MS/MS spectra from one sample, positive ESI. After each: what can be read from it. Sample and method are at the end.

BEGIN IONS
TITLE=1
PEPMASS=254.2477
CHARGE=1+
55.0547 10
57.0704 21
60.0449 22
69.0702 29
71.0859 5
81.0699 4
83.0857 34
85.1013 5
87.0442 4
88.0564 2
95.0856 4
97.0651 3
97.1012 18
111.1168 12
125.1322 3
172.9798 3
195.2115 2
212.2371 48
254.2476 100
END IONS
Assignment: Ion formula C16H32NO+; adduct and structure open. RT = 448 s.
Annotated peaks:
254.2476: C16H32NO+ precursor
212.2371: C14H30N+ loss of C2H2O
195.2115: C14H27+ loss of C2H5NO
125.1322: C9H17+
111.1168: C8H15+
97.1012: C7H13+
97.0651: C6H9O+
95.0856: C7H11+
85.1013: C6H13+
83.0857: C6H11+
81.0699: C6H9+
71.0859: C5H11+
69.0702: C5H9+
60.0449: C2H6NO+
57.0704: C4H9+
55.0547: C4H7+

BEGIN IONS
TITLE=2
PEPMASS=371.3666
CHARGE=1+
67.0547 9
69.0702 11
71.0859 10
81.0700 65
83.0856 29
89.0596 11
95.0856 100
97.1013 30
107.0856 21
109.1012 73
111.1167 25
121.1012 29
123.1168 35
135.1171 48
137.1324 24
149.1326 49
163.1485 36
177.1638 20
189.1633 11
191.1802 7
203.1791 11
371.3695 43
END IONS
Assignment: Ion formula C27H47+; adduct and structure open. Likely class: Steroids and steroid derivatives. RT = 443 s.
Annotated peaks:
371.3695: C27H47+ precursor
203.1791: C15H23+
191.1802: C14H23+
189.1633: C14H21+
177.1638: C13H21+
163.1485: C12H19+
149.1326: C11H17+
137.1324: C10H17+
135.1171: C10H15+
123.1168: C9H15+
121.1012: C9H13+
111.1167: C8H15+
109.1012: C8H13+
107.0856: C8H11+
97.1013: C7H13+
95.0856: C7H11+
83.0856: C6H11+
81.0700: C6H9+
71.0859: C5H11+
69.0702: C5H9+
67.0547: C5H7+

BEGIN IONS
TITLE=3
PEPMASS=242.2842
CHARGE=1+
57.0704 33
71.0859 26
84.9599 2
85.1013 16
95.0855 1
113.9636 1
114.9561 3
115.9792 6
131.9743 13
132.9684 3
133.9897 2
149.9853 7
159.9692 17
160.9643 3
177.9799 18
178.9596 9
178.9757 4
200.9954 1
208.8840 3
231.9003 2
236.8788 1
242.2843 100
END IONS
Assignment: Ion formula C16H36N+; adduct and structure open. Likely class: Organonitrogen compounds. RT = 466 s.
Annotated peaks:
242.2843: C16H36N+ precursor
85.1013: C6H13+
71.0859: C5H11+
57.0704: C4H9+

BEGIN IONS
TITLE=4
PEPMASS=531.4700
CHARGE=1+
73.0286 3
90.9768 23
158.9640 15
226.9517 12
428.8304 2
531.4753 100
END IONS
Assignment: No annotation. RT = 453 s

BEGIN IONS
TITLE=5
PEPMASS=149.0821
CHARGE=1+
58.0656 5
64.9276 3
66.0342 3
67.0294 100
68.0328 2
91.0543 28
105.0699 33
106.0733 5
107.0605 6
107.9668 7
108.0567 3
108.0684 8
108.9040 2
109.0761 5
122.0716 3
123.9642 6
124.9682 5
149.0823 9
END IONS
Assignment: Ion formula C7H9N4+; adduct and structure open. RT = 445 s.
Candidates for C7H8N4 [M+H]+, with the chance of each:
(2,6-dimethylpyrimidin-4-yl)cyanamide, Cc1cc(NC#N)nc(C)n1 (0.44)
(4,6-Dimethylpyrimidin-2-yl)cyanamide, Cc1cc(C)nc(NC#N)n1 (0.12)
5,7-dimethyl-[1,2,4]triazolo[1,5-a]pyrimidine, Cc1cc(C)n2ncnc2n1 (0.09)
none of these (0.35)
Annotated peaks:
149.0823: C7H9N4+ precursor
109.0761: C6H9N2+ loss of CN2
107.0605: C6H7N2+ loss of CH2N2
67.0294: C3H3N2+ loss of C4H6N2

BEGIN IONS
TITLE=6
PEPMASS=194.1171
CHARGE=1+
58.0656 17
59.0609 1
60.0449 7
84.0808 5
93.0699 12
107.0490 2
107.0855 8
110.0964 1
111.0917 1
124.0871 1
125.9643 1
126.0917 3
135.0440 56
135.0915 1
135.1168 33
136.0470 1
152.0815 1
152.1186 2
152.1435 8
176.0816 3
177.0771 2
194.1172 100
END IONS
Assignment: Ion formula C11H16NO2+; adduct and structure open. RT = 462 s.
Candidates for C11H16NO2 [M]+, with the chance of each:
(4-carboxyphenyl)methyl-trimethylazanium, C[N+](C)(C)Cc1ccc(C(=O)O)cc1 (0.38)
none of these (0.62)
Annotated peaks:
194.1172: C11H16NO2+ precursor
135.1168: C10H15+ loss of CHNO2
135.0440: C8H7O2+ loss of C3H9N
126.0917: C7H12NO+ loss of C4H4O
107.0855: C8H11+ loss of C3H5NO2
93.0699: C7H9+
84.0808: C5H10N+
60.0449: C2H6NO+
58.0656: C3H8N+

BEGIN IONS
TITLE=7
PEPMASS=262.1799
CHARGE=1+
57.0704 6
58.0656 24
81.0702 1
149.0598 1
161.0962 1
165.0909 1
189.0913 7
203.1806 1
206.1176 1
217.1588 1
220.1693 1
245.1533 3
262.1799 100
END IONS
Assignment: Ion formula C16H24NO2+; adduct and structure open. RT = 445 s.
Annotated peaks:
262.1799: C16H24NO2+ precursor
245.1533: C16H21O2+ loss of NH3
217.1588: C15H21O+ loss of CH3NO
189.0913: C12H13O2+ loss of C4H11N
161.0962: C11H13O+
58.0656: C3H8N+
57.0704: C4H9+

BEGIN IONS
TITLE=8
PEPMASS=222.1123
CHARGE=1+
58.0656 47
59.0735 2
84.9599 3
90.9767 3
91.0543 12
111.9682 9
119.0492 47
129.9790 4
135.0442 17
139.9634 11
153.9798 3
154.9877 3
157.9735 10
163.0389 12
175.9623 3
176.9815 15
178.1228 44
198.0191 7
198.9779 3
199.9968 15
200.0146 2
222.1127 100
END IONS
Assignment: Ion formula C12H16NO3+; adduct and structure open. RT = 482 s.
Candidates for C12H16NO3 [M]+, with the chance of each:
C[N+](C)(C)CC(=O)c1ccc(C(=O)O)cc1 (in silico) (0.10)
C[N+](C)(C)C(C(=O)O)C(=O)c1ccccc1 (in silico) (0.10)
none of these (0.80)
Annotated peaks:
222.1127: C12H16NO3+ precursor
178.1228: C11H16NO+ loss of CO2
163.0389: C9H7O3+ loss of C3H9N
135.0442: C8H7O2+ loss of C4H9NO
119.0492: C8H7O+
91.0543: C7H7+
58.0656: C3H8N+

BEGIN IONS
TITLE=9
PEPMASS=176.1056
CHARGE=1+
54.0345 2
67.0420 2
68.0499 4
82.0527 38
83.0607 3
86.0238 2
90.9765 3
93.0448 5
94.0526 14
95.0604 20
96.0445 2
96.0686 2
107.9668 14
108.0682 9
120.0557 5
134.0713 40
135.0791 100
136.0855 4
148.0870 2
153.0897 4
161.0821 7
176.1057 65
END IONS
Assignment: Unassigned. RT = 458 s

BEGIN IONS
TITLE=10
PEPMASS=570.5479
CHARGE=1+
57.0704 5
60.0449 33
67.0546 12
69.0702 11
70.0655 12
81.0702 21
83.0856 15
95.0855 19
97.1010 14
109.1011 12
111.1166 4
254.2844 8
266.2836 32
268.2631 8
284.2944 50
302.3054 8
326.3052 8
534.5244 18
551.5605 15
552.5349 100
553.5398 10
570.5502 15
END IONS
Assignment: Likely formula C35H71NO4 ([M+H]+, ion C35H72NO4+). Likely class: Sphingolipids. RT = 447 s.
Annotated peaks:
570.5502: C35H72NO4+ precursor
552.5349: C35H70NO3+ loss of H2O
534.5244: C35H68NO2+ loss of 2 H2O
326.3052: C20H40NO2+
302.3054: C18H40NO2+
284.2944: C18H38NO+
268.2631: C17H34NO+
266.2836: C18H36N+
254.2844: C17H36N+
111.1166: C8H15+
109.1011: C8H13+
97.1010: C7H13+
95.0855: C7H11+
83.0856: C6H11+
81.0702: C6H9+
70.0655: C4H8N+
69.0702: C5H9+
67.0546: C5H7+
60.0449: C2H6NO+
57.0704: C4H9+

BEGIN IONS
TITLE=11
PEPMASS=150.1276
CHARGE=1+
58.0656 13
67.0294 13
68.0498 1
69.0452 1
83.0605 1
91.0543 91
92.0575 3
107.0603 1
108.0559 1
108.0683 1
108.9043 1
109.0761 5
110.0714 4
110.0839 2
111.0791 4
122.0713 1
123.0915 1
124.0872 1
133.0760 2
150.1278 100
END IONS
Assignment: Ion formula C10H16N+; adduct and structure open. Likely class: Benzene and substituted derivatives. RT = 460 s.
Annotated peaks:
150.1278: C10H16N+ precursor
91.0543: C7H7+ loss of C3H9N
58.0656: C3H8N+ loss of C7H8

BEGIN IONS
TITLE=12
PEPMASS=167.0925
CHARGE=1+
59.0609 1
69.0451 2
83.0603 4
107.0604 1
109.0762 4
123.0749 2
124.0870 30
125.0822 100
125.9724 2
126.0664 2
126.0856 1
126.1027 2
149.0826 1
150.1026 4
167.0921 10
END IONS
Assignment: Ion formula C7H11N4O+; adduct and structure open. Likely class: Organonitrogen compounds. RT = 443 s.
Annotated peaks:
167.0921: C7H11N4O+ precursor
125.0822: C5H9N4+ loss of C2H2O
124.0870: C6H10N3+ loss of HNCO
109.0762: C6H9N2+ loss of CH2N2O

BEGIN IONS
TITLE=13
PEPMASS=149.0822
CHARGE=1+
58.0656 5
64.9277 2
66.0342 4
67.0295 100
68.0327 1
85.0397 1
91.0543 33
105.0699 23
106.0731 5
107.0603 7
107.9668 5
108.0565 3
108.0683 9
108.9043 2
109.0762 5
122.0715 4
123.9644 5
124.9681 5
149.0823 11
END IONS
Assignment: Ion formula C7H9N4+; adduct and structure open. RT = 458 s.
Annotated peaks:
149.0823: C7H9N4+ precursor
109.0762: C6H9N2+ loss of CN2
107.0603: C6H7N2+ loss of CH2N2
67.0295: C3H3N2+ loss of C4H6N2

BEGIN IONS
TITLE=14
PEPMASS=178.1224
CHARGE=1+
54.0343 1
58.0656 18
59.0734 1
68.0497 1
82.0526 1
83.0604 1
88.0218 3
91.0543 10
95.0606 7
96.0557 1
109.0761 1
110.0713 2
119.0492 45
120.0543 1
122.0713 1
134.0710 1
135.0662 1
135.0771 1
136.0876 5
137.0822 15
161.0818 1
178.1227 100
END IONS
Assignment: Ion formula C11H16NO+; adduct and structure open. RT = 452 s.
Candidates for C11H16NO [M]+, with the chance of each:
trimethyl(phenacyl)azanium, C[N+](C)(C)CC(=O)c1ccccc1 (0.45)
(4-formylphenyl)methyl-trimethylazanium, C[N+](C)(C)Cc1ccc(C=O)cc1 (0.07)
trimethyl-(2-oxo-1-phenylethyl)azanium, C[N+](C)(C)C(C=O)c1ccccc1 (0.04)
none of these (0.44)
Annotated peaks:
178.1227: C11H16NO+ precursor
136.0876: C9H12O+•
119.0492: C8H7O+ loss of C3H9N
91.0543: C7H7+ loss of C4H9NO
58.0656: C3H8N+

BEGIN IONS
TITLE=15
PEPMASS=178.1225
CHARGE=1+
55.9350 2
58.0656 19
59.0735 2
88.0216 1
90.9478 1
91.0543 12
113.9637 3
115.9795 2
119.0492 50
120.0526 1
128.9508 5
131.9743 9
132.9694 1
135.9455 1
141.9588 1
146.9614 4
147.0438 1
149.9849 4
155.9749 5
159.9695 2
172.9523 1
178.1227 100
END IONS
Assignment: Ion formula C11H16NO+; adduct and structure open. Possibly formed in the source. RT = 479 s.
Annotated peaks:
178.1227: C11H16NO+ precursor
119.0492: C8H7O+ loss of C3H9N
91.0543: C7H7+ loss of C4H9NO
58.0656: C3H8N+

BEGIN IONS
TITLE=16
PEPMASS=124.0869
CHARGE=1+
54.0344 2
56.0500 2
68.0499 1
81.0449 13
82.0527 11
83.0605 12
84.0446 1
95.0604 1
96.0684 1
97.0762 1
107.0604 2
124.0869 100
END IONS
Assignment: Ion formula C6H10N3+; adduct and structure open. RT = 448 s.
Annotated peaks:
124.0869: C6H10N3+ precursor
107.0604: C6H7N2+ loss of NH3
97.0762: C5H9N2+ loss of HCN
95.0604: C5H7N2+ loss of CH3N
83.0605: C4H7N2+ loss of C2H3N
81.0449: C4H5N2+ loss of C2H5N
68.0499: C4H6N+ loss of C2H4N2
56.0500: C3H6N+ loss of C3H4N2
54.0344: C3H4N+ loss of C3H6N2

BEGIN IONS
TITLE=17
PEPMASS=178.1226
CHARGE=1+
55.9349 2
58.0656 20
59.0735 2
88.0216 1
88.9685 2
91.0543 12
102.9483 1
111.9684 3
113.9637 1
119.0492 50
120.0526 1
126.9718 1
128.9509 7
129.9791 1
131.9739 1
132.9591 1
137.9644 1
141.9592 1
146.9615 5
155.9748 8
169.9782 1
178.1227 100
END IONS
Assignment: Ion formula C11H16NO+; adduct and structure open. RT = 468 s.
Candidates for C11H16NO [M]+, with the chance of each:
(2-formylphenyl)methyl-trimethylazanium, C[N+](C)(C)Cc1ccccc1C=O (0.28)
trimethyl(phenacyl)azanium, C[N+](C)(C)CC(=O)c1ccccc1 (0.17)
(3-formylphenyl)methyl-trimethylazanium, C[N+](C)(C)Cc1cccc(C=O)c1 (0.11)
(4-formylphenyl)methyl-trimethylazanium, C[N+](C)(C)Cc1ccc(C=O)cc1 (0.07)
none of these (0.37)
Annotated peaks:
178.1227: C11H16NO+ precursor
119.0492: C8H7O+ loss of C3H9N
91.0543: C7H7+ loss of C4H9NO
58.0656: C3H8N+

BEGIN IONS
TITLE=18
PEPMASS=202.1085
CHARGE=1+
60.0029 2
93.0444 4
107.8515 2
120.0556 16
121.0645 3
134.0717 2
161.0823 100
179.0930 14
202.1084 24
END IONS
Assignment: Ion formula C10H12N5+; adduct and structure open. RT = 446 s.
Annotated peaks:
202.1084: C10H12N5+ precursor
161.0823: C8H9N4+ loss of C2H3N
120.0556: C6H6N3+ loss of C4H6N2

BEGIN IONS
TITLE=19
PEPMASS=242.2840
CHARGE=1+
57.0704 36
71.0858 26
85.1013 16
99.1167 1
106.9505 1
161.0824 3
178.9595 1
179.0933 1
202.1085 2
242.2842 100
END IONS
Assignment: Ion formula C16H36N+; adduct and structure open. Likely class: Organonitrogen compounds. RT = 445 s.
Annotated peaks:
242.2842: C16H36N+ precursor
85.1013: C6H13+
71.0858: C5H11+
57.0704: C4H9+

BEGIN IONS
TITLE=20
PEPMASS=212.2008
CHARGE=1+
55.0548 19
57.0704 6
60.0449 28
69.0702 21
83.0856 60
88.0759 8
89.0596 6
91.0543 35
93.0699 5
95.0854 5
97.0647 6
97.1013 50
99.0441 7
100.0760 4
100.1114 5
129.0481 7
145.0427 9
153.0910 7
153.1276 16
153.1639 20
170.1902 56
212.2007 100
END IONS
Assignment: Ion formula C13H26NO+; adduct and structure open. RT = 451 s.
Annotated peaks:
212.2007: C13H26NO+ precursor
170.1902: C11H24N+ loss of C2H2O
153.1639: C11H21+ loss of C2H5NO
153.1276: C10H17O+ loss of C3H9N
100.1114: C6H14N+
100.0760: C5H10NO+
97.1013: C7H13+
97.0647: C6H9O+
95.0854: C7H11+
93.0699: C7H9+
91.0543: C7H7+
88.0759: C4H10NO+
83.0856: C6H11+
69.0702: C5H9+
60.0449: C2H6NO+
57.0704: C4H9+
55.0548: C4H7+

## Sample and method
Organism or sample type: Homo sapiens
Instrument: Q Exactive
Sample metadata: extract: ethanol-water (9:1); clinical group: healthy; method: C18 positive ESI, Q Exactive; material: feces
Data set: Amerindians UrbanizationGradient
MassIVE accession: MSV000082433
